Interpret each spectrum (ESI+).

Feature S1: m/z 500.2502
25-100%: [151.0766 [C9H11O2+]	289.1804 [C18H25O3+]]
5-25%: [141.0188 [C6H5O4+]	152.0804	162.1133 [C7H16NO3+]	163.0761 [C10H11O2+]	175.0763 [C11H11O2+]	191.1077 [C12H15O2+]	271.1688	329.1741]
0-5%: [113.0237	177.0912	217.0885	290.1836]
Identity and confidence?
C24H38NO10+; most likely C24H34O10 as [M+NH4]+. No structure assigned. It comes off at 4.6 min.

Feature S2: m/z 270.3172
25-100%: [186.2228 [C12H28N+ loss of C6H12]	270.3163 [C18H40N+ precursor]]
5-25%: [102.1286 [C6H16N+]	184.2074 [C12H26N+ loss of C6H14]]
What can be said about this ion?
Ion formula C18H40N+; adduct and structure open. Class: Organonitrogen compounds. It comes off at 6.0 min.

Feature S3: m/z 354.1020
25-100%: [189.0559 [C11H9O3+]	274.1453 [C16H20NO3+ loss of SO3]]
5-25%: [112.0761 [C6H10NO+]	115.0557 [C9H7+]	123.0453 [C7H7O2+]	133.0668 [C9H9O+]	147.0458 [C9H7O2+]	151.1003	152.1086 [C9H14NO+]	161.0603 [C10H9O2+]	162.0669	171.0465 [C11H7O2+]	190.0591	275.1471]
Which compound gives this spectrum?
C16H20NO6S+; most likely C16H19NO6S as [M+H]+. No structure assigned. It comes off at 4.1 min.
Candidates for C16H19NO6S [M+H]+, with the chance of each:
- O=C(C=CC=Cc1ccc(O)c(OS(=O)(=O)O)c1)N1CCCCC1 (in silico): 8%
- O=C(C=CC=Cc1ccc(OS(=O)(=O)O)c(O)c1)N1CCCCC1 (in silico): 7%
- none of these: 85%

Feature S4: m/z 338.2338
25-100%: [85.0296 [C4H5O2+]	279.1608 [C16H23O4+ loss of C3H9N]	338.2334 [C19H32NO4+ precursor]]
5-25%: [79.0552 [C6H7+]	93.0716 [C7H9+]	107.0857 [C8H11+]	121.1027 [C9H13+]	135.1194	144.1034 [C7H14NO2+]	149.1335 [C11H17+]	157.0513 [C7H9O4+]	159.1174 [C12H15+]	177.1292 [C12H17O+]]
0-5%: [280.1618]
Identity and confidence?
Level 3: CAR 12:3 | C19H31NO4 | [M+H]+. It comes off at 4.5 min.

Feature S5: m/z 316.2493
25-100%: [85.0295 [C4H5O2+]]
5-25%: [137.1338 [C10H17+]	144.1028 [C7H14NO2+]	257.1758 [C14H25O4+ loss of C3H9N]	316.2473 [C17H34NO4+ precursor]]
0-5%: [85.1030	86.0320	95.0879	153.1279	171.1379	173.1546 [C10H21O2+]	255.1603	258.1786	314.2328]
Annotation?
CAR 10:0, C17H33NO4, [M+H]+; acylcarnitine by its class-specific fragments. It comes off at 4.7 min.

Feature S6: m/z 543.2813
25-100%: [253.1962 [C19H25+]	271.2070 [C19H27O+]	313.2178 [C21H29O2+]	331.2278 [C21H31O3+]]
5-25%: [141.0195 [C6H5O4+]	159.0303 [C6H7O5+]	161.0975 [C11H13O+]	269.1917 [C19H25O+]	272.2103	283.2068 [C20H27O+]	295.2069 [C21H27O+]	314.2208	332.2312	349.2389 [C21H33O4+]]
Identity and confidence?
C27H43O11+; most likely C27H42O11 as [M+H]+. No structure assigned. Class: Steroids and steroid derivatives. It comes off at 4.0 min.
Candidates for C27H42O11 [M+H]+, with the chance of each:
- CC12CCC(OC3OC(C(=O)O)C(O)C(O)C3O)CC1CCC1C2C(=O)CC2(C)C1CCC2(O)C(O)CO: 16%
- Cortolone-3-glucuronide, CC12CC(OC3OC(C(=O)O)C(O)C(O)C3O)CCC1CCC1C2C(=O)CC2(C)C1CCC2(O)C(O)CO: 7%
- CC12CCC(O)CC1CCC1C2C(O)CC2(C)C1CCC2(O)C(=O)COC1OC(C(=O)O)C(O)C(O)C1O: 4%
- none of these: 73%

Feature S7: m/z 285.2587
25-100%: [95.0868 [C7H11+]	105.0706 [C8H9+]	107.0859 [C8H11+]	109.1020 [C8H13+]	119.0869 [C9H11+]	121.1012 [C9H13+]	133.1028 [C10H13+]	135.1179 [C10H15+]	147.1181 [C11H15+]	149.1335 [C11H17+]	175.1492 [C13H19+]	189.1645 [C14H21+ loss of C7H12]	203.1804 [C15H23+ loss of C6H10]	285.2586 [C21H33+ precursor]]
Identity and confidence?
Ion formula C21H33+; adduct and structure open. Possibly formed in the source. It comes off at 5.1 min.

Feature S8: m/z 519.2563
25-100%: [325.2149 [C20H30NaO2+]	343.2251 [C20H32NaO3+]]
5-25%: [343.1797	344.2288	519.2577 [C26H40NaO9+ precursor]]
0-5%: [119.0911	123.1200	147.1190	165.0688	199.0253 [C8H7O6+]	217.0338 [C6H10NaO7+]	326.2230	341.2062	345.2317]
Annotation?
Level 3: related to the [M+Na]+ ion of Cholic acid glucuronide, CC(CCC(=O)O)C1CCC2C3C(O)CC4CC(OC5OC(C(=O)O)C(O)C(O)C5O)CCC4(C)C3CC(O)C12C, with -C4H8O2 (-88.0524 Da). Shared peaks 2, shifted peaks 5. Likely C26H40O9, observed as [M+Na]+. The formula is firmer than the structure. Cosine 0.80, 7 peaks. It comes off at 5.4 min.

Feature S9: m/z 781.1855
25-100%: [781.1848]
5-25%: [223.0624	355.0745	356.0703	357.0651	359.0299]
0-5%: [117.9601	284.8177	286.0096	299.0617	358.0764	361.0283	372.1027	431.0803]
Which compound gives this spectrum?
No annotation. It comes off at 10.1 min.

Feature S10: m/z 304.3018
25-100%: [91.0556 [C7H7+]	212.2389 [C14H30N+ loss of C7H8]	304.3012 [C21H38N+ precursor]]
5-25%: [213.2420]
0-5%: [92.0599	214.2500]
Which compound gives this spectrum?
[M]+ of C21H38N: Benzododecinium, CCCCCCCCCCCC[N+](C)(C)Cc1ccccc1, or an isomer much like it. Class: Benzene and substituted derivatives. It comes off at 6.4 min.
Candidates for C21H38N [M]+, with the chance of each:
- Benzododecinium, CCCCCCCCCCCC[N+](C)(C)Cc1ccccc1: 97%
- none of these: 3%

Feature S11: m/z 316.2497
25-100%: [85.0294 [C4H5O2+]	99.0452 [C5H7O2+]]
5-25%: [144.1029 [C7H14NO2+]	257.1761 [C14H25O4+ loss of C3H9N]	316.2498 [C17H34NO4+ precursor]]
0-5%: [84.0434	86.0318	98.9765	149.0619	155.1444 [C10H19O+]	159.1194	172.9771	173.1548	255.2122]
What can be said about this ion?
Fragments are those of a acylcarnitine. Mass fits CAR 10:0, C17H33NO4, as [M+H]+. It comes off at 4.8 min.

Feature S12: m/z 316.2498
25-100%: [85.0294 [C4H5O2+]	316.2491 [C17H34NO4+ precursor]]
5-25%: [81.0701 [C6H9+]	86.0347	98.9754	135.1177 [C10H15+]	137.1330 [C10H17+]	144.1037 [C7H14NO2+]	145.1028 [C11H13+]	149.0595	161.1350 [C12H17+]	169.0663	257.1766 [C14H25O4+ loss of C3H9N]	258.1808]
Annotation?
CAR 10:0, C17H33NO4, [M+H]+; acylcarnitine by its class-specific fragments. It comes off at 4.7 min.

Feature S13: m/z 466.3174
25-100%: [147.1176 [C11H15+]	158.0819 [C7H12NO3+]	159.1183 [C12H15+]	199.1493 [C15H19+]	209.1330 [C16H17+]	213.1645 [C16H21+]	227.1443 [C16H19O+]	319.2439 [C24H31+]	337.2537 [C24H33O+]	338.2591	412.2860 [C26H38NO3+ loss of 3 H2O]	413.2877]
5-25%: [211.1499 [C16H19+]	227.1819 [C17H23+]]
Annotation?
Tentative: glycocholic acid (C26H43NO6, [M+H]+), CC(CCC(=O)NCC(=O)O)C1CCC2C3C(O)CC4CC(O)CCC4(C)C3CC(O)C12C, or a close isomer. The spectrum does not separate it from glycohyocholic acid (CC(CCC(=O)NCC(=O)O)C1CCC2C3C(O)C(O)C4CC(O)CCC4(C)C3CCC12C). Belongs to Steroids and steroid derivatives. It comes off at 4.2 min.

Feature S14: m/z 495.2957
25-100%: [283.2440 [C21H31+]	301.2542 [C21H33O+]]
5-25%: [135.1181 [C10H15+]	141.0193 [C6H5O4+]	147.1181 [C11H15+]	161.1350 [C12H17+]	163.1501 [C12H19+]	173.1325 [C13H17+]	187.1478	201.1660 [C15H21+]	227.1781	257.2279 [C19H29+]	284.2461	302.2572]
What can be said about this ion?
C27H43O8+; most likely C27H42O8 as [M+H]+. No structure assigned. Class: Steroids and steroid derivatives. It comes off at 5.3 min.
Candidates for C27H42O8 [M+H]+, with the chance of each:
- CC(=O)C1CCC2C3CCC4CC(OC5OC(C(=O)O)C(O)C(O)C5O)CCC4(C)C3CCC12C (in silico): 19%
- none of these: 81%

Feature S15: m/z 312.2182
25-100%: [85.0295 [C4H5O2+]]
5-25%: [67.0554 [C5H7+]	81.0723	107.0874 [C8H11+]	109.1030 [C8H13+]	123.1177 [C9H15+]	144.1030 [C7H14NO2+]	157.1008	253.1437 [C14H21O4+ loss of C3H9N]	312.2200 [C17H30NO4+ precursor]]
0-5%: [86.0318	157.0493	171.1197	183.1188]
Which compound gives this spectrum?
[M+H]+ of CAR 10:2, C17H29NO4 (rule-based lipid annotation). The chain is known only by its carbons and double bonds. It comes off at 4.3 min.

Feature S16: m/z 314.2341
25-100%: [85.0298 [C4H5O2+]]
5-25%: [109.1025 [C8H13+]	135.1178 [C10H15+]	144.1030 [C7H14NO2+]	153.1287 [C10H17O+]	255.1602 [C14H23O4+ loss of C3H9N]	314.2343 [C17H32NO4+ precursor]]
0-5%: [81.0713 [C6H9+]	86.0340	107.0869 [C8H11+]	111.1184	151.1121	253.1436	312.2196]
Identity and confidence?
Level 3: CAR 10:1 | C17H31NO4 | [M+H]+. The chain is known only by its carbons and double bonds. It comes off at 4.4 min.

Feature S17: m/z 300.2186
25-100%: [85.0297 [C4H5O2+]]
5-25%: [111.1178 [C8H15+]	139.1130 [C9H15O+]	144.1030 [C7H14NO2+]	171.0666 [C8H11O4+]	241.1444 [C13H21O4+ loss of C3H9N]	300.2182 [C16H30NO4+ precursor]]
0-5%: [69.0712 [C5H9+]	86.0331	121.1028	157.1232]
Best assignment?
Lipid: CAR 9:1 (C16H29NO4, [M+H]+). The chain is known only by its carbons and double bonds. It comes off at 4.0 min.

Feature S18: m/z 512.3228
25-100%: [283.2437 [C21H31+]	301.2538 [C21H33O+]	341.2458]
5-25%: [135.1187 [C10H15+]	141.0200 [C6H5O4+]	147.1184 [C11H15+]	173.1345 [C13H17+]	187.1500 [C14H19+]	201.1653 [C15H21+]	257.2280 [C19H29+]	284.2473	302.2570]
0-5%: [161.1340 [C12H17+]	175.1483]
Identity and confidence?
C27H46NO8+; most likely C27H42O8 as [M+NH4]+. No structure assigned. Class: Steroids and steroid derivatives. It comes off at 5.6 min.
Candidates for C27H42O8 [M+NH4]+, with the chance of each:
- CC(=O)C1CCC2C3CCC4CC(OC5OC(C(=O)O)C(O)C(O)C5O)CCC4(C)C3CCC12C (in silico): 19%
- none of these: 81%

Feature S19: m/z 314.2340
25-100%: [85.0297 [C4H5O2+]]
5-25%: [144.1029 [C7H14NO2+]	153.1285 [C10H17O+]	157.0511 [C7H9O4+]	171.1393 [C10H19O2+]	255.1600 [C14H23O4+ loss of C3H9N]	314.2332 [C17H32NO4+ precursor]]
0-5%: [86.0329	135.1178	227.1194	255.1143	256.1636]
Identity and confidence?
Lipid: CAR 10:1 (C17H31NO4, [M+H]+). It comes off at 4.6 min.

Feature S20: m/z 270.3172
25-100%: [186.2236 [C12H28N+ loss of C6H12]	270.3170 [C18H40N+ precursor]]
0-5%: [102.1300 [C6H16N+]	184.2094	187.2250	230.1379	254.2525]
Annotation?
Ion formula C18H40N+; adduct and structure open. Class: Organonitrogen compounds. It comes off at 12.2 min.

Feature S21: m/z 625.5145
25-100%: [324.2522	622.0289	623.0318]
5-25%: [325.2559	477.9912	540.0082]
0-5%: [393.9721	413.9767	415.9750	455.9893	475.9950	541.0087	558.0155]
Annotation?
Unassigned. It comes off at 6.2 min.

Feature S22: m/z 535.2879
25-100%: [359.2566 [C21H36NaO3+]	535.2881 [C27H44NaO9+ precursor]]
5-25%: [199.0218 [C6H8NaO6+]	217.0328 [C6H10NaO7+]	324.2892	357.2792	360.2606]
0-5%: [161.1336	283.2446 [C21H31+]	361.2389	361.2598	377.2687	401.2695]
Best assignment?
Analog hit: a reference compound | CC(CCC(=O)O)C1CCC2C3CCC4CC(OC5OC(C(=O)O)C(O)C(O)C5O)CCC4(C)C3CC(O)C12C | [M+Na]+ | delta -56.0262 | -C3H4O. 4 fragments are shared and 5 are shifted. Formula C27H44O9, [M+Na]+. Treat the relationship as a lead only. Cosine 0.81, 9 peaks. It comes off at 4.8 min.

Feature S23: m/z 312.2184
25-100%: [85.0299 [C4H5O2+]]
5-25%: [81.0697 [C6H9+]	93.0713 [C7H9+]	109.1023 [C8H13+]	123.1176 [C9H15+]	144.1037 [C7H14NO2+]	151.1125 [C10H15O+]	157.0512 [C7H9O4+]	253.1429	254.1446	312.2192 [C17H30NO4+ precursor]]
0-5%: [105.0706 [C8H9+]	145.1036 [C11H13+]	240.0867]
What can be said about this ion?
Level 3: CAR 10:2 | C17H29NO4 | [M+H]+. It comes off at 4.2 min.

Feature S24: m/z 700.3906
25-100%: [138.0561 [C7H8NO2+]	168.0670 [C8H10NO3+]	186.0776 [C8H12NO4+]	204.0881 [C8H14NO5+]	285.2592 [C21H33+]]
5-25%: [126.0562 [C6H8NO2+]	135.1183 [C10H15+]	144.0668 [C6H10NO3+]	205.0913	222.0982 [C8H16NO6+]	286.2621]
0-5%: [139.0595	187.0807	203.1806]
What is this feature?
Ion formula C35H58NO13+; adduct and structure open. Class: Steroids and steroid derivatives. It comes off at 4.4 min.

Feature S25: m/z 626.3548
25-100%: [414.3017 [C26H40NO3+]	415.3042	623.0323]
5-25%: [158.0819 [C7H12NO3+]	215.1823 [C16H23+]	229.1601 [C16H21O+]	321.2594 [C24H33+]	339.2694 [C24H35O+]	340.2727	381.3177 [C27H41O+]	399.3252	432.3116	541.0100	624.0338]
Annotation?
C32H52NO11+; most likely C32H51NO11 as [M+H]+. No structure assigned. Class: Steroids and steroid derivatives. It comes off at 4.9 min.
Candidates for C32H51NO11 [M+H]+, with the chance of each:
- Glycochenodeoxycholic acid 3-glucuronide, CC(CCC(=O)NCC(=O)O)C1CCC2C3C(O)CC4CC(OC5OC(C(=O)O)C(O)C(O)C5O)CCC4(C)C3CCC12C: 23%
- CC(CCC(=O)NCC(=O)O)C1CCC2C3CCC4CC(OC5OC(C(=O)O)C(O)C(O)C5O)CCC4(C)C3CC(O)C12C (in silico): 13%
- none of these: 64%

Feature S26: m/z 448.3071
25-100%: [145.1030 [C11H13+]	147.1181 [C11H15+]	255.2110 [C19H27+]	309.2586 [C23H33+]	337.2539 [C24H33O+]	355.2634 [C24H35O2+ loss of C2H7NO3]]
5-25%: [149.1339 [C11H17+]	159.1173 [C12H15+]	161.1340 [C12H17+]	199.1495 [C15H19+]	201.1649 [C15H21+]	213.1667 [C16H21+]	231.1422	310.2603]
What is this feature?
Ion formula C26H42NO5+; adduct and structure open. Class: Steroids and steroid derivatives. It comes off at 5.1 min.

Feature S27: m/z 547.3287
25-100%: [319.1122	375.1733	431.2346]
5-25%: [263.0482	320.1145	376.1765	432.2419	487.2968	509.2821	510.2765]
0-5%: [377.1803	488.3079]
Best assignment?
Not annotated. It comes off at 7.8 min.

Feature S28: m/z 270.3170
25-100%: [186.2225 [C12H28N+ loss of C6H12]	270.3169 [C18H40N+ precursor]]
0-5%: [102.1281	184.2101	187.2257]
Annotation?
Ion formula C18H40N+; adduct and structure open. Class: Organonitrogen compounds. It comes off at 6.1 min.

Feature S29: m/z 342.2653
25-100%: [85.0299 [C4H5O2+]]
5-25%: [86.0331	144.1026 [C7H14NO2+]	157.0497 [C7H9O4+]	181.1602 [C12H21O+]	199.1693 [C12H23O2+]	283.1917 [C16H27O4+ loss of C3H9N]	342.2646 [C19H36NO4+ precursor]]
0-5%: [93.0710	163.1498	284.1950]
Identity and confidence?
Level 3: CAR 12:1 | C19H35NO4 | [M+H]+. It comes off at 5.3 min.

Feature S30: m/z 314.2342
25-100%: [85.0297 [C4H5O2+]]
5-25%: [144.1031 [C7H14NO2+]	153.1288 [C10H17O+]	157.0504 [C7H9O4+]	171.1397 [C10H19O2+]	255.1603 [C14H23O4+ loss of C3H9N]	314.2341 [C17H32NO4+ precursor]]
0-5%: [86.0331	135.1180	227.1172]
Identity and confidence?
CAR 10:1, C17H31NO4, [M+H]+; acylcarnitine by its class-specific fragments. It comes off at 4.6 min.

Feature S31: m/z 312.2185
25-100%: [85.0297 [C4H5O2+]]
5-25%: [67.0555 [C5H7+]	109.1026 [C8H13+]	123.1172 [C9H15+]	133.1027 [C10H13+]	144.1029 [C7H14NO2+]	151.1129 [C10H15O+]	169.1230 [C10H17O2+]	253.1431	312.2186 [C17H30NO4+ precursor]]
0-5%: [81.0712 [C6H9+]	86.0329	157.0522 [C7H9O4+]	255.1126]
Annotation?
Fragments are those of a acylcarnitine. Mass fits CAR 10:2, C17H29NO4, as [M+H]+. It comes off at 4.3 min.

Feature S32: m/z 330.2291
25-100%: [85.0294 [C4H5O2+]	109.1022 [C8H13+]	127.1132 [C8H15O+]	141.1298 [C9H17O+]	225.9709	330.2296 [C17H32NO5+ precursor]]
5-25%: [93.0716 [C7H9+]	110.1040	125.0966 [C8H13O+]	144.1021 [C7H14NO2+]	149.0619 [C9H9O2+]	159.1186 [C12H15+]	169.1227 [C10H17O2+]	223.9709]
What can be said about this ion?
Fragments are those of a acylcarnitine. Mass fits CAR 10:1;O, C17H31NO5, as [M+H]+. It comes off at 3.8 min.

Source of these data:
Source: Homo sapiens
Mass spectrometer: maXis
Clinical group: pregnant
Material: urine
Treatment: after probiotic supplement
Method: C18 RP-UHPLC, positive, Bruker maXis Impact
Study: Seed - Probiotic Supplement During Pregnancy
